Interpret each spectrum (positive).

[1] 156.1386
  [156.139,1000] (C9H18NO+ (precursor))
  [138.128,187] (C9H16N+ (loss of H2O))
  [136.112,79]
  [128.143,37] (C8H18N+ (loss of CO))
  [100.076,54] (C5H10NO+ (loss of C4H8))
  [96.081,57] (C6H10N+ (loss of C3H8O))
  [88.076,396] (C4H10NO+ (loss of C5H8))
  [86.097,67] (C5H12N+ (loss of C4H6O))
  [85.089,284]
  [84.081,47] (C5H10N+ (loss of C4H8O))
Interpretation: Composition C9H18NO+; not identified further. Estimated probability 0.99. Elutes at 78 s.

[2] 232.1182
  [232.118,1000] (C10H18NO5+ (precursor))
  [214.108,797] (C10H16NO4+ (loss of H2O))
  [191.001,187]
  [186.112,386] (C9H16NO3+ (loss of CH2O2))
  [142.086,156] (C7H12NO2+ (loss of C3H6O3))
  [128.071,177] (C6H10NO2+)
  [114.091,186] (C6H12NO+)
  [99.044,168] (C5H7O2+)
  [98.060,173] (C5H8NO+)
  [88.076,234] (C4H10NO+)
Interpretation: Composition C10H18NO5+; not identified further. Estimated probability 0.98. Elutes at 80 s.

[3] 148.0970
  [131.070,196] (C6H11O3+ (loss of NH3))
  [130.008,13]
  [113.060,581] (C6H9O2+ (loss of H2O + NH3))
  [113.036,18]
  [102.055,13]
  [97.008,17]
  [95.049,10]
  [88.953,26]
  [85.065,1000] (C5H9O+ (loss of CH5NO2))
  [84.045,24]
Interpretation: Composition C6H14NO3+; not identified further. Estimated probability 1.00. Elutes at 78 s.

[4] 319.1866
  [319.187,424] (C14H27N2O6+ (precursor))
  [301.176,610] (C14H25N2O5+ (loss of H2O))
  [283.165,1000] (C14H23N2O4+ (loss of 2 H2O))
  [190.108,123] (C8H16NO4+)
  [172.097,159] (C8H14NO3+)
  [157.134,164] (C8H17N2O+)
  [140.107,459] (C8H14NO+)
  [139.123,111] (C8H15N2+)
  [130.050,117] (C5H8NO3+)
  [112.076,239] (C6H10NO+)
Interpretation: C14H27N2O6+; most likely C14H26N2O6 as [M+H]+. No structure assigned. Estimated probability 0.74. Elutes at 77 s.

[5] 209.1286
  [209.129,1000] (C11H17N2O2+ (precursor))
  [191.000,46]
  [177.103,59] (C10H13N2O+ (loss of CH4O))
  [149.107,11]
  [144.995,22]
  [137.107,73] (C8H13N2+ (loss of C3H4O2))
  [136.100,11]
  [123.092,401] (C7H11N2+ (loss of C4H6O2))
  [114.092,20] (C6H12NO+ (loss of C5H5NO))
  [87.044,469] (C4H7O2+)
Interpretation: Composition C11H17N2O2+; not identified further. Estimated probability 0.99. Elutes at 78 s.
Ranked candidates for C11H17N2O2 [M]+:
  CC(=O)OCC[n+]1ccc(N(C)C)cc1 (in silico) (0.13)
  CN(C)c1cc[n+](CCCC(=O)O)cc1 (in silico) (0.03)
  none of these (0.84)

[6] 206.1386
  [188.128,490] (C9H18NO3+ (loss of H2O))
  [174.113,335] (C8H16NO3+ (loss of CH4O))
  [160.133,256] (C8H18NO2+ (loss of CH2O2))
  [142.123,796] (C8H16NO+ (loss of CH2O2 + H2O))
  [135.068,47]
  [132.066,226] (C5H10NO3+ (loss of C4H10O))
  [128.107,1000] (C7H14NO+ (loss of C2H6O3))
  [110.097,61] (C7H12N+ (loss of C2H8O4))
  [86.097,196] (C5H12N+)
  [86.060,70] (C4H8NO+)
Interpretation: C9H20NO4+; most likely C9H19NO4 as [M+H]+. No structure assigned. Estimated probability 0.99. Elutes at 81 s.
Ranked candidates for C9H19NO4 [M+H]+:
  CC(C)CC(NC(C)C(O)O)C(=O)O (0.24)
  none of these (0.76)

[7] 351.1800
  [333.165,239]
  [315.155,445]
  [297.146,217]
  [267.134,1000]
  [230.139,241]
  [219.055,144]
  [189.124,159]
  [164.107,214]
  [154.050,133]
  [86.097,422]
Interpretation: No confident match or formula. Elutes at 79 s.

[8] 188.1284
  [188.128,185] (C9H18NO3+ (precursor))
  [160.133,119] (C8H18NO2+ (loss of CO))
  [142.123,1000] (C8H16NO+ (loss of CH2O2))
  [132.066,152] (C5H10NO3+ (loss of C4H8))
  [128.107,63] (C7H14NO+ (loss of C2H4O2))
  [128.071,31]
  [110.097,83] (C7H12N+ (loss of C2H6O3))
  [100.076,36]
  [86.097,188] (C5H12N+)
  [86.060,109] (C4H8NO+)
Interpretation: Composition C9H18NO3+; not identified further. Estimated probability 0.99. Elutes at 79 s.

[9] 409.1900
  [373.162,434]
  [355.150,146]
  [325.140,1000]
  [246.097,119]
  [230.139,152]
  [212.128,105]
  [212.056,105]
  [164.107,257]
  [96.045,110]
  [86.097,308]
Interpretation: No confident match or formula. Elutes at 77 s.

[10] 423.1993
  [405.187,111] (C17H29N2O9+ (loss of H2O))
  [387.177,432] (C17H27N2O8+ (loss of 2 H2O))
  [369.164,189]
  [339.155,1000] (C16H23N2O6+ (loss of CH8O4))
  [230.139,202] (C11H20NO4+)
  [226.072,111] (C10H12NO5+)
  [196.133,111] (C11H18NO2+)
  [164.107,289] (C10H14NO+)
  [96.045,123] (C5H6NO+)
  [86.097,194] (C5H12N+)
Interpretation: C17H31N2O10+; most likely C17H30N2O10 as [M+H]+. No structure assigned. Estimated probability 1.00. Elutes at 77 s.
Ranked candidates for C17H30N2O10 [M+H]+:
  CC(C)CC(NCC(=O)C(O)C(O)C(O)CO)C(=O)NC(CCC(=O)O)C(=O)O (in silico) (0.14)
  N-Fructosyl isoleucylglutamate, CCC(C)C(NCC1(O)OCC(O)C(O)C1O)C(=O)NC(CCC(=O)O)C(=O)O (0.05)
  CCC(C)C(NCC(=O)C(O)C(O)C(O)CO)C(=O)NC(CCC(=O)O)C(=O)O (in silico) (0.03)
  none of these (0.78)

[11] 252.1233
  [252.123,270] (C13H18NO4+ (precursor))
  [206.118,1000] (C12H16NO2+ (loss of CH2O2))
  [188.107,64] (C12H14NO+ (loss of CH2O2 + H2O))
  [165.055,172] (C9H9O3+ (loss of C4H9NO))
  [147.044,103] (C9H7O2+)
  [135.068,423] (C8H9NO+•)
  [123.044,148] (C7H7O2+)
  [119.049,70] (C8H7O+)
  [107.049,35]
  [88.076,112] (C4H10NO+)
Interpretation: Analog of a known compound (CC(CO)NC(Cc1ccc(O)cc1)C(=O)O); mass difference +12.0000, +C. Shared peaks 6, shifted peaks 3. So [M+H]+ of C13H17NO4. The scaffold is a hypothesis. Elutes at 76 s.

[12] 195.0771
  [195.077,715] (C9H11N2O3+ (precursor))
  [177.103,73]
  [171.076,19]
  [153.066,176] (C7H9N2O2+ (loss of C2H2O))
  [149.108,103]
  [136.047,49]
  [135.091,48]
  [125.071,1000] (C6H9N2O+ (loss of C3H2O2))
  [109.076,36]
  [88.076,57]
Interpretation: Composition C9H11N2O3+; not identified further. Estimated probability 0.98. Elutes at 78 s.

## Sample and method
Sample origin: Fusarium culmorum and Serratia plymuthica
Mass spectrometer: Q-Exactive
Preparation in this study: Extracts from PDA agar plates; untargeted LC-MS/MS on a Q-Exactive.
Sample metadata: medium: PDA agar; treatment: co-culture interaction zone
Study: Fusarium - Serratia Interaction
